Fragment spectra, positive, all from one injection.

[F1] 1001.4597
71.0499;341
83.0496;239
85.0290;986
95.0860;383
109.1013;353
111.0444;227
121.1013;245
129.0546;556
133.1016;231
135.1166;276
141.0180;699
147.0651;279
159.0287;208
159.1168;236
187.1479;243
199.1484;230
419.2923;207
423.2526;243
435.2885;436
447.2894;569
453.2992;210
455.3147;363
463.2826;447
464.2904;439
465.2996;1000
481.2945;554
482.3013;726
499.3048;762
Composition C48H73O22+; not identified further. (p = 0.98). Eluted at 323 s.
Fragment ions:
- 71.0499 C4H7O+
- 83.0496 C5H7O+
- 85.0290 C4H5O2+
- 95.0860 C7H11+
- 109.1013 C8H13+
- 111.0444 C6H7O2+
- 121.1013 C9H13+
- 129.0546 C6H9O3+
- 133.1016 C10H13+
- 135.1166 C10H15+
- 141.0180 C6H5O4+
- 147.0651 C6H11O4+
- 159.0287 C6H7O5+
- 159.1168 C12H15+
- 187.1479 C14H19+
- 199.1484 C15H19+
- 423.2526 C27H35O4+
- 435.2885 C29H39O3+
- 447.2894 C30H39O3+
- 453.2992 C29H41O4+
- 455.3147 C29H43O4+
- 463.2826 C30H39O4+
- 464.2904 C30H40O4+•
- 465.2996 C30H41O4+
- 481.2945 C30H41O5+
- 482.3013 C30H42O5+•
- 499.3048 C30H43O6+

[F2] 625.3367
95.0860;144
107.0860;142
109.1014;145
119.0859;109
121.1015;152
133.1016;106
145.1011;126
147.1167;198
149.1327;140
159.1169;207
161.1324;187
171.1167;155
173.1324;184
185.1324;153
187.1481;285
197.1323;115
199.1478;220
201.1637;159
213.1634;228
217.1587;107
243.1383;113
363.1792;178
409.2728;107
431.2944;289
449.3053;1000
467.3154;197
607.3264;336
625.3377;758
Composition C36H49O9+; not identified further. (p = 0.92). Eluted at 331 s.
Fragment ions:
- 95.0860 C7H11+
- 107.0860 C8H11+
- 109.1014 C8H13+
- 119.0859 C9H11+
- 121.1015 C9H13+
- 133.1016 C10H13+
- 145.1011 C11H13+
- 147.1167 C11H15+
- 159.1169 C12H15+
- 161.1324 C12H17+
- 171.1167 C13H15+
- 173.1324 C13H17+
- 185.1324 C14H17+
- 187.1481 C14H19+
- 197.1323 C15H17+
- 199.1478 C15H19+
- 201.1637 C15H21+
- 213.1634 C16H21+
- 217.1587 C15H21O+
- 243.1383 C16H19O2+
- 363.1792 C20H27O6+
- 409.2728 C27H37O3+
- 431.2944 C30H39O2+ (loss of C6H10O7)
- 449.3053 C30H41O3+ (loss of C6H8O6)
- 467.3154 C30H43O4+ (loss of C6H6O5)
- 607.3264 C36H47O8+ (loss of H2O)
- 625.3377 C36H49O9+ precursor

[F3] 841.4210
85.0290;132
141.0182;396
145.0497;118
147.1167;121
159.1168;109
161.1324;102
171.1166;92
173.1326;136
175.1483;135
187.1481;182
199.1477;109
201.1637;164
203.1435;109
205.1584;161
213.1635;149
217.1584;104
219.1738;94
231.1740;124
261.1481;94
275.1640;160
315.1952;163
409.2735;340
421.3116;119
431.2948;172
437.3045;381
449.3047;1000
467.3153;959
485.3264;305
Ion C42H65O17+, likely [M+H]+ of C42H64O17; structure open. (p = 0.98). Eluted at 331 s.
Candidates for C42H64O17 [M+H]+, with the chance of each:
- 10% CC1(C(=O)O)CC(=O)C2(C)CCC3(C)C(=CC(O)C4C5(C)CCC(OC6OC(C(=O)O)C(O)C(O)C6OC6OC(CO)C(O)C(O)C6O)C(C)(CO)C5CCC43C)C2C1
- 90% other
Fragment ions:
- 85.0290 C4H5O2+
- 141.0182 C6H5O4+
- 145.0497 C6H9O4+
- 147.1167 C11H15+
- 159.1168 C12H15+
- 161.1324 C12H17+
- 171.1166 C13H15+
- 173.1326 C13H17+
- 175.1483 C13H19+
- 187.1481 C14H19+
- 199.1477 C15H19+
- 201.1637 C15H21+
- 203.1435 C14H19O+
- 205.1584 C14H21O+
- 213.1635 C16H21+
- 217.1584 C15H21O+
- 219.1738 C15H23O+
- 231.1740 C16H23O+
- 261.1481 C16H21O3+
- 275.1640 C17H23O3+
- 315.1952 C20H27O3+
- 409.2735 C27H37O3+
- 421.3116 C29H41O2+
- 431.2948 C30H39O2+
- 437.3045 C29H41O3+
- 449.3047 C30H41O3+
- 467.3153 C30H43O4+
- 485.3264 C30H45O5+

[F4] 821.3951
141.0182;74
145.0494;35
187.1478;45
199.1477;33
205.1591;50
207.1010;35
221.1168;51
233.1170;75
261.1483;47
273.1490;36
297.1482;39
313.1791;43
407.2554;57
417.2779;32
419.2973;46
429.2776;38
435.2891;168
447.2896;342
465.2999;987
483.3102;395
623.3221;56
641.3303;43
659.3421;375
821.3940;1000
Composition C42H61O16+; not identified further. (p = 0.98). Eluted at 332 s.
Fragment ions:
- 141.0182 C6H5O4+
- 187.1478 C14H19+
- 205.1591 C14H21O+
- 221.1168 C13H17O3+
- 233.1170 C14H17O3+
- 261.1483 C16H21O3+
- 313.1791 C20H25O3+
- 419.2973 C29H39O2+
- 435.2891 C29H39O3+
- 447.2896 C30H39O3+
- 465.2999 C30H41O4+
- 483.3102 C30H43O5+
- 623.3221 C36H47O9+ (loss of C6H14O7)
- 641.3303 C36H49O10+ (loss of C6H12O6)
- 659.3421 C36H51O11+ (loss of C6H10O5)
- 821.3940 C42H61O16+ precursor

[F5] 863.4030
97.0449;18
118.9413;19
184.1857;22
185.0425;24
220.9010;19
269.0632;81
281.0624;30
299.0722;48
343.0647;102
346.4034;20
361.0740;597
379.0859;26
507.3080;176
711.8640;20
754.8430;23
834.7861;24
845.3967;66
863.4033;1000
Composition C42H64NaO17+; not identified further. (p = 0.91). Eluted at 332 s.
Fragment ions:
- 185.0425 C6H10NaO5+
- 269.0632 C10H14NaO7+
- 281.0624 C11H14NaO7+
- 299.0722 C20H11O3+
- 361.0740 C12H18NaO11+
- 507.3080 C30H44NaO5+
- 845.3967 C42H62NaO16+ (loss of H2O)
- 863.4033 C42H64NaO17+ precursor

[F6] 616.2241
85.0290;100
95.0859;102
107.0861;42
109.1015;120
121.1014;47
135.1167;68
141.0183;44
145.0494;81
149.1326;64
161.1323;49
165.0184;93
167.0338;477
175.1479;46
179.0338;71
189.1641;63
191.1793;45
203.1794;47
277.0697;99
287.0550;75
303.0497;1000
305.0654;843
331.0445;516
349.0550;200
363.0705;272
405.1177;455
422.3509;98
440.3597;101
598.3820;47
Ion C27H38NO15+, likely [M+NH4]+ of C27H34O15; structure open. (p = 0.92). Eluted at 335 s.
Fragment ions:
- 85.0290 C4H5O2+
- 95.0859 C7H11+
- 107.0861 C8H11+
- 109.1015 C8H13+
- 121.1014 C9H13+
- 135.1167 C10H15+
- 141.0183 C6H5O4+
- 145.0494 C6H9O4+
- 161.1323 C12H17+
- 165.0184 C8H5O4+
- 167.0338 C8H7O4+
- 175.1479 C13H19+
- 179.0338 C9H7O4+
- 189.1641 C14H21+
- 191.1793 C14H23+
- 203.1794 C15H23+
- 277.0697 C14H13O6+
- 287.0550 C15H11O6+
- 303.0497 C15H11O7+
- 305.0654 C15H13O7+
- 331.0445 C16H11O8+
- 349.0550 C16H13O9+
- 363.0705 C17H15O9+
- 405.1177 C20H21O9+

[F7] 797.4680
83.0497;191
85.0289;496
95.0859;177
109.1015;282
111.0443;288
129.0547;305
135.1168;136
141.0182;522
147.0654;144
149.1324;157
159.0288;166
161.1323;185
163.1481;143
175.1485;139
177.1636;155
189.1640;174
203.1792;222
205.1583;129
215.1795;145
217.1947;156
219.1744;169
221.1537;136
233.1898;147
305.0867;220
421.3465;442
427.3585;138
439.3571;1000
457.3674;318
Ion C42H69O14+, likely [M+H]+ of C42H68O14; structure open. Class: Prenol lipids. (p = 0.96). Eluted at 336 s.
Fragment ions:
- 83.0497 C5H7O+
- 85.0289 C4H5O2+
- 95.0859 C7H11+
- 109.1015 C8H13+
- 111.0443 C6H7O2+
- 129.0547 C6H9O3+
- 135.1168 C10H15+
- 141.0182 C6H5O4+
- 147.0654 C6H11O4+
- 159.0288 C6H7O5+
- 161.1323 C12H17+
- 163.1481 C12H19+
- 175.1485 C13H19+
- 177.1636 C13H21+
- 189.1640 C14H21+
- 203.1792 C15H23+
- 205.1583 C14H21O+
- 215.1795 C16H23+
- 217.1947 C16H25+
- 219.1744 C15H23O+
- 221.1537 C14H21O2+
- 233.1898 C16H25O+
- 305.0867 C12H17O9+
- 421.3465 C30H45O+
- 427.3585 C29H47O2+
- 439.3571 C30H47O2+
- 457.3674 C30H49O3+

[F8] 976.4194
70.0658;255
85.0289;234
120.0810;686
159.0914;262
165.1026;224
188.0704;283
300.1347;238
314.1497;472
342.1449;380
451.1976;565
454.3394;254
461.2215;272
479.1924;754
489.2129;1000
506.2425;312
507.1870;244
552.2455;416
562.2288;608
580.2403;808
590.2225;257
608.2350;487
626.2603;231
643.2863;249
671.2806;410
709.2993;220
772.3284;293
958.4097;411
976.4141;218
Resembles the [M+H]+ spectrum of Legumenin (CC(C)C1NC(=O)C2NC(=O)C(Cc3ccc(O)cc3)NC(=O)C3CCCN3C(=O)C3CC(Oc4ccc(cc4)CC(NC1=O)C(=O)NC(C(C)O)C(=O)NC(C(=O)O)Cc1cn2c2ccccc12)C(=O)N3, m/z 992.4149); the precursor differs by -O. Formula C50H57N9O12, [M+H]+. Reads as one oxygen fewer (a deoxy form). Eluted at 339 s.
Fragment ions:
- 70.0658 C4H8N+
- 120.0810 C8H10N+
- 159.0914 C10H11N2+
- 165.1026 C9H13N2O+
- 188.0704 C11H10NO2+
- 300.1347 C16H18N3O3+
- 314.1497 C17H20N3O3+
- 958.4097 C50H56N9O11+ (loss of H2O)
- 976.4141 C50H58N9O12+ precursor

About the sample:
Organism or sample type: Acmispon argophyllus
Instrument: Orbitrap Fusion
Setting: botanical garden, adult live plants
Project: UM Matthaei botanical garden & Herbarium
Keywords: Plant peptides
